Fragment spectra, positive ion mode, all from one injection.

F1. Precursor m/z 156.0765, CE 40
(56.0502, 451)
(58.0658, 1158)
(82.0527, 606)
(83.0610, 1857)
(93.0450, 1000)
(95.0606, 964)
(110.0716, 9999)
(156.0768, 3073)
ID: histidine, C6H9N3O2, [M+H]+, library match (level 2). SMILES NC(Cc1c[nH]cn1)C(=O)O Isomers are not excluded. (Organic acids and derivatives > Carboxylic acids and derivatives). Retention time: 13.4 min.
Peak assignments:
  56.0502 = C3H6N+ (loss of C3H4N2O2)
  83.0610 = C4H7N2+ (loss of C2H3NO2)
  93.0450 = C5H5N2+ (loss of CH5NO2)
  95.0606 = C5H7N2+ (loss of CH3NO2)
  110.0716 = C5H8N3+ histidine immonium
  156.0768 = C6H10N3O2+ precursor

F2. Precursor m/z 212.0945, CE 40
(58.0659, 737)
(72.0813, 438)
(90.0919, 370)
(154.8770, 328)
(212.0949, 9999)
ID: Ion formula C7H18NO4S+; adduct and structure open. Retention time: 23.3 min.
Peak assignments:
  58.0659 = C3H8N+ (loss of C4H10O4S)
  72.0813 = C4H10N+ (loss of C3H8O4S)
  90.0919 = C4H12NO+ (loss of C3H6O3S)
  212.0949 = C7H18NO4S+ precursor
Structure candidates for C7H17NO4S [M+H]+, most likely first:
  C[N+](C)(CCO)CCCS(=O)(=O)[O-], p=0.28
  not listed, p=0.72

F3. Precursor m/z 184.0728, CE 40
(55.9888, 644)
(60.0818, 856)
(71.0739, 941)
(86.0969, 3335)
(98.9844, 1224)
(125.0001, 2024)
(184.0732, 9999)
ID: Ion formula C5H15NO4P+; adduct and structure open. Retention time: 14.4 min.
Peak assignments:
  60.0818 = C3H10N+ (loss of C2H5O4P)
  86.0969 = C5H12N+ (loss of H3PO4)
  98.9844 = H4O4P+ (loss of C5H11N)
  125.0001 = C2H6O4P+ (loss of C3H9N)
  184.0732 = C5H15NO4P+ precursor

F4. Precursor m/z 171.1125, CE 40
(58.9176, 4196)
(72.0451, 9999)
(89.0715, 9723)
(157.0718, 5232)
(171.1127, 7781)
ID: Ion formula C8H15N2O2+; adduct and structure open. Retention time: 14.1 min.
Peak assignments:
  72.0451 = C3H6NO+ (loss of C5H9NO)
  89.0715 = C3H9N2O+ (loss of C5H6O)
  171.1127 = C8H15N2O2+ precursor

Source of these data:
Acquired on: Thermo Q Exactive Orbitrap
Sample metadata: run type: medium control; treatment: untreated; material: DMEM with 10% fetal bovine serum; chromatography: HILIC; SeQuant ZIC-pHILIC 5um polymer, 150x2.1mm; group: NT
Title: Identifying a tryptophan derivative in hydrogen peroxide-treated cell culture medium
